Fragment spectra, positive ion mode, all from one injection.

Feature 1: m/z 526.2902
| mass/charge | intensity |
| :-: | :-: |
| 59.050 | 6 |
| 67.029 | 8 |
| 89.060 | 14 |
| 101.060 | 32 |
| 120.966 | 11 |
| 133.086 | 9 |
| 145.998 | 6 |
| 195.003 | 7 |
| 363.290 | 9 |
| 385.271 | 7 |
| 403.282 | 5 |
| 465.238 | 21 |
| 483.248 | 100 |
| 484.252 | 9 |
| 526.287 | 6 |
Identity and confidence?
[M+Na]+ of LPE 20:3, C25H46NO7P. (p = 0.94). tR 27.8 min.
Peak formulas, by exact mass: m/z 526.287 precursor; m/z 483.248 C23H41NaO7P+; m/z 465.238 C23H39NaO6P+; m/z 403.282 C23H40NaO4+; m/z 385.271 C23H38NaO3+; m/z 363.290 C23H39O3+; m/z 195.003 C3H9NaO6P+; m/z 145.998 C2H6NNaO3P+; m/z 101.060 C5H9O2+; m/z 59.050 C3H7O+

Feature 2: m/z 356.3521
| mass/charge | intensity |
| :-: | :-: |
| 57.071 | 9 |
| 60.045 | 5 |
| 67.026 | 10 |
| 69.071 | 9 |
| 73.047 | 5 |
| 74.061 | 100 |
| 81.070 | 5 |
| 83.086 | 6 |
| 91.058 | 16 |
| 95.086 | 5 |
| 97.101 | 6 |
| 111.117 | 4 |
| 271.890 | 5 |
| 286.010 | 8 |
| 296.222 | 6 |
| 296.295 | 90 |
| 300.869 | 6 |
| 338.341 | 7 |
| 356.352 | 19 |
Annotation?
Ion C22H46NO2+, likely [M+H]+ of C22H45NO2; structure open. (p = 0.75). tR 26.8 min.
Peak formulas, by exact mass: m/z 356.352 precursor; m/z 338.341 C22H44NO+; m/z 296.295 C19H38NO+; m/z 111.117 C8H15+; m/z 97.101 C7H13+; m/z 95.086 C7H11+; m/z 83.086 C6H11+; m/z 81.070 C6H9+; m/z 74.061 C3H8NO+; m/z 69.071 C5H9+; m/z 60.045 C2H6NO+; m/z 57.071 C4H9+

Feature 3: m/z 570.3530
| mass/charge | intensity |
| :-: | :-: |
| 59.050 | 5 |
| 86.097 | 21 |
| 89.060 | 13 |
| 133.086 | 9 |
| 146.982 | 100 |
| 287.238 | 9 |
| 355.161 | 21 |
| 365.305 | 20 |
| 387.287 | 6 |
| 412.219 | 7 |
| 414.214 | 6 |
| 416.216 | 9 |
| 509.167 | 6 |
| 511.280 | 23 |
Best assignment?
Ion C28H54NNaO7P+, likely [M+Na]+ of C28H54NO7P; structure open. Likely class: Glycerophospholipids. (p = 0.93). tR 27.5 min.
Peak formulas, by exact mass: m/z 511.280 C25H45NaO7P+; m/z 365.305 C21H42NaO3+; m/z 287.238 C20H31O+; m/z 146.982 C2H5NaO4P+; m/z 86.097 C5H12N+; m/z 59.050 C3H7O+

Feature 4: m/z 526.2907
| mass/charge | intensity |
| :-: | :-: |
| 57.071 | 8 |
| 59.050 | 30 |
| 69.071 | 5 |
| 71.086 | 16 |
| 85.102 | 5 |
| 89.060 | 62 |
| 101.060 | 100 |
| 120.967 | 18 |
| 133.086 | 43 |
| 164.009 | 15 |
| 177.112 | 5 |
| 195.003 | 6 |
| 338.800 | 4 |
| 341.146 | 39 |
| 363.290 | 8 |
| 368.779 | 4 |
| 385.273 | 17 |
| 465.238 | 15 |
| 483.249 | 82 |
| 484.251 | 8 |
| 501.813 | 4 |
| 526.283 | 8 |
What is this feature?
[M+Na]+ of LPE 20:3, C25H46NO7P. (p = 0.92). tR 26.7 min.
Peak formulas, by exact mass: m/z 483.249 C23H41NaO7P+; m/z 465.238 C23H39NaO6P+; m/z 363.290 C23H39O3+; m/z 195.003 C3H9NaO6P+; m/z 164.009 C2H8NNaO4P+; m/z 101.060 C5H9O2+; m/z 85.102 C6H13+; m/z 71.086 C5H11+; m/z 69.071 C5H9+; m/z 59.050 C3H7O+; m/z 57.071 C4H9+

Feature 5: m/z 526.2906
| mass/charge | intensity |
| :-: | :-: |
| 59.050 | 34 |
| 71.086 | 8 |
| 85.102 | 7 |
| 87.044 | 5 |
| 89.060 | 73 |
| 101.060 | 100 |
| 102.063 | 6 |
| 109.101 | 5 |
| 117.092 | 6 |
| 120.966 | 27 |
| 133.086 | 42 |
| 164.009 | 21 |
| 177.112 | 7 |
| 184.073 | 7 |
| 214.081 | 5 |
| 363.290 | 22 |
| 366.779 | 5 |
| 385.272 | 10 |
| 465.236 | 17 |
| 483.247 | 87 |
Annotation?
Ion formula C25H46NNaO7P+; adduct and structure open. Likely class: Glycerophospholipids. (p = 0.96). tR 26.2 min.
Peak formulas, by exact mass: m/z 385.272 C23H38NaO3+; m/z 363.290 C23H39O3+; m/z 164.009 C2H8NNaO4P+; m/z 117.092 C6H13O2+; m/z 109.101 C8H13+; m/z 101.060 C5H9O2+; m/z 87.044 C4H7O2+; m/z 85.102 C6H13+; m/z 71.086 C5H11+; m/z 59.050 C3H7O+

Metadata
Species: Bathymodiolus gladius
MS platform: Q Exactive
Preparation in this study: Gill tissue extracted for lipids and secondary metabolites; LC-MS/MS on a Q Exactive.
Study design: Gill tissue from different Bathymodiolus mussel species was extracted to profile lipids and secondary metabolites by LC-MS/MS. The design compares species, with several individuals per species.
This injection: material: gill tissue
Study: Bathymodiolus comp
Tags: metabolomics
Repository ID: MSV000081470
